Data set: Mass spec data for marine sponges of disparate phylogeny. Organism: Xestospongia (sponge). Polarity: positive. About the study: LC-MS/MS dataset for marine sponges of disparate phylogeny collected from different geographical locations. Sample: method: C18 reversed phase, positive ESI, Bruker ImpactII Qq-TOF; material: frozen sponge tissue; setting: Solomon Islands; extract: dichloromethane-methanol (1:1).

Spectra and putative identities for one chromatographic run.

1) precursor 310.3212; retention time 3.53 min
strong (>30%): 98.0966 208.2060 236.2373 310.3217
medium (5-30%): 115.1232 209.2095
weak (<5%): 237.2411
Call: Ion C19H40N3+, likely [M+H]+ of C19H39N3; structure open.
Annotated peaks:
m/z 310.3217 precursor
m/z 236.2373 C16H30N+ (C3H10N2 lost)
m/z 208.2060 C14H26N+ (C5H14N2 lost)
m/z 115.1232 C6H15N2+ (C13H25N lost)
m/z 98.0966 C6H12N+
Candidates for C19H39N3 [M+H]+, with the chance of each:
NCCCNCCCN1CCCC=CCCCCCCCC1 (0.30)
not listed (0.70)

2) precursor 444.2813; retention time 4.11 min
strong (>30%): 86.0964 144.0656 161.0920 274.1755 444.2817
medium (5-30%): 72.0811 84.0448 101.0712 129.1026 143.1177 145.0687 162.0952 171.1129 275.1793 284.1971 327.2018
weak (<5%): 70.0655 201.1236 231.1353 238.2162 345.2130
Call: Ion C20H38N5O6+, likely [M+H]+ of C20H37N5O6; structure open.
Annotated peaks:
m/z 444.2817 precursor
m/z 345.2130 C15H29N4O5+ (C5H9NO lost)
m/z 327.2018 C15H27N4O4+ (C5H11NO2 lost)
m/z 284.1971 C14H26N3O3+ (C6H12N2O3 lost)
m/z 274.1755 C12H24N3O4+ (C8H14N2O2 lost)
m/z 238.2162 C15H28NO+
m/z 231.1353 C10H19N2O4+
m/z 201.1236 C9H17N2O3+
m/z 171.1129 C8H15N2O2+
m/z 161.0920 C6H13N2O3+
m/z 144.0656 C6H10NO3+
m/z 143.1177 C7H15N2O+
m/z 129.1026 C6H13N2O+
m/z 101.0712 C4H9N2O+
m/z 86.0964 C5H12N+
m/z 84.0448 C4H6NO+
m/z 72.0811 C4H10N+
m/z 70.0655 C4H8N+

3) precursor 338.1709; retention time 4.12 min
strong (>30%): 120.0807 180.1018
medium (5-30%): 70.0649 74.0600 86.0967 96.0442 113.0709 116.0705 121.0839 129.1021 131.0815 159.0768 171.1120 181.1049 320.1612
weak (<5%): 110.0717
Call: Ion C16H24N3O5+, likely [M+H]+ of C16H23N3O5; structure open.
Annotated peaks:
m/z 320.1612 C16H22N3O4+ (H2O lost)
m/z 180.1018 C10H14NO2+ (C6H10N2O3 lost)
m/z 171.1120 C8H15N2O2+ (C8H9NO3 lost)
m/z 159.0768 C6H11N2O3+ (C10H13NO2 lost)
m/z 131.0815 C5H11N2O2+
m/z 129.1021 C6H13N2O+
m/z 120.0807 C8H10N+
m/z 116.0705 C5H10NO2+
m/z 113.0709 C5H9N2O+
m/z 110.0717 C5H8N3+
m/z 96.0442 C5H6NO+
m/z 86.0967 C5H12N+
m/z 74.0600 C3H8NO+
m/z 70.0649 C4H8N+

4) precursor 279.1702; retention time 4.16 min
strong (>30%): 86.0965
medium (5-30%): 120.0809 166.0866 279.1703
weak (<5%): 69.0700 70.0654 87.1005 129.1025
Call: C15H22N2O3, seen as [M+H]+. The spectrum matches H-Leu-Phe-OH, CC(C)CC(N)C(=O)NC(Cc1ccccc1)C(=O)O (MSI level 2). Regioisomers cannot be ruled out by MS2. Class: Organic acids and derivatives / Carboxylic acids and derivatives.
Annotated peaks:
m/z 279.1703 precursor
m/z 166.0866 C9H12NO2+ (C6H11NO lost)
m/z 120.0809 C8H10N+ (C7H13NO3 lost)
m/z 86.0965 C5H12N+ (C10H11NO3 lost)
m/z 69.0700 C5H9+

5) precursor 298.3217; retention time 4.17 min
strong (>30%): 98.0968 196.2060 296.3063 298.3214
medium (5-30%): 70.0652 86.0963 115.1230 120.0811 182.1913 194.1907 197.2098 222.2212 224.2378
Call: Ion C18H40N3+, likely [M+H]+ of C18H39N3; structure open. Likely class: Organonitrogen compounds.
Annotated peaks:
m/z 298.3214 precursor
m/z 224.2378 C15H30N+ (C3H10N2 lost)
m/z 196.2060 C13H26N+ (C5H14N2 lost)
m/z 182.1913 C12H24N+ (C6H16N2 lost)
m/z 115.1230 C6H15N2+ (C12H25N lost)
m/z 98.0968 C6H12N+
m/z 86.0963 C5H12N+
m/z 70.0652 C4H8N+
Candidates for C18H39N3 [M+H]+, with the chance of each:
Motuporamine A, NCCCNCCCN1CCCCCCCCCCCC1 (0.28)
C1CCCCCCNCCCNCCCNCCCCC1 (in silico) (0.05)
not listed (0.67)

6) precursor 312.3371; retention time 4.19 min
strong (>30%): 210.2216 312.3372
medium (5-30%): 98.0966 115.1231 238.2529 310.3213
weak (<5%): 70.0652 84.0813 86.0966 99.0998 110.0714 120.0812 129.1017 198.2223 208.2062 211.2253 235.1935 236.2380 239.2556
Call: Ion C19H42N3+, likely [M+H]+ of C19H41N3; structure open. Likely class: Organonitrogen compounds.
Annotated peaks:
m/z 312.3372 precursor
m/z 238.2529 C16H32N+ (C3H10N2 lost)
m/z 210.2216 C14H28N+ (C5H14N2 lost)
m/z 198.2223 C13H28N+ (C6H14N2 lost)
m/z 115.1231 C6H15N2+ (C13H27N lost)
m/z 98.0966 C6H12N+
m/z 86.0966 C5H12N+
m/z 70.0652 C4H8N+
Candidates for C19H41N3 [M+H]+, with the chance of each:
(3-aminopropyl)[3-(1-azacyclotetradecan-1-yl)propyl]amine, NCCCNCCCN1CCCCCCCCCCCCC1 (0.17)
CC1CCCCCCCCN(CCCNCCCN)CCC1 (0.09)
not listed (0.74)

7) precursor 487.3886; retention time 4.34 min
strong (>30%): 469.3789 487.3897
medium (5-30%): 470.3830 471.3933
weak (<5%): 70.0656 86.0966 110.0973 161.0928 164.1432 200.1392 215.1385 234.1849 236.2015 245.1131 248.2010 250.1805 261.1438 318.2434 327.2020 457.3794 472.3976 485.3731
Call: Ion C30H51N2O3+, likely [M+H]+ of C30H50N2O3; structure open.
Annotated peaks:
m/z 487.3897 precursor
m/z 469.3789 C30H49N2O2+ (H2O lost)
m/z 318.2434 C20H32NO2+ (C10H19NO lost)
m/z 250.1805 C15H24NO2+
m/z 248.2010 C16H26NO+
m/z 236.2015 C15H26NO+
m/z 234.1849 C15H24NO+
m/z 86.0966 C5H12N+

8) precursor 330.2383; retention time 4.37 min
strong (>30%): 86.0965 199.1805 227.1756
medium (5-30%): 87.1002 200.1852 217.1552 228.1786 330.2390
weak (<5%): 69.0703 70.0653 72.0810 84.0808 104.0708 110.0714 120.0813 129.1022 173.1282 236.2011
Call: Ion C16H32N3O4+, likely [M+H]+ of C16H31N3O4; structure open.
Annotated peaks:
m/z 330.2390 precursor
m/z 227.1756 C12H23N2O2+ (C4H9NO2 lost)
m/z 217.1552 C10H21N2O3+ (C6H11NO lost)
m/z 199.1805 C11H23N2O+ (C5H9NO3 lost)
m/z 129.1022 C6H13N2O+
m/z 104.0708 C4H10NO2+
m/z 86.0965 C5H12N+
m/z 70.0653 C4H8N+
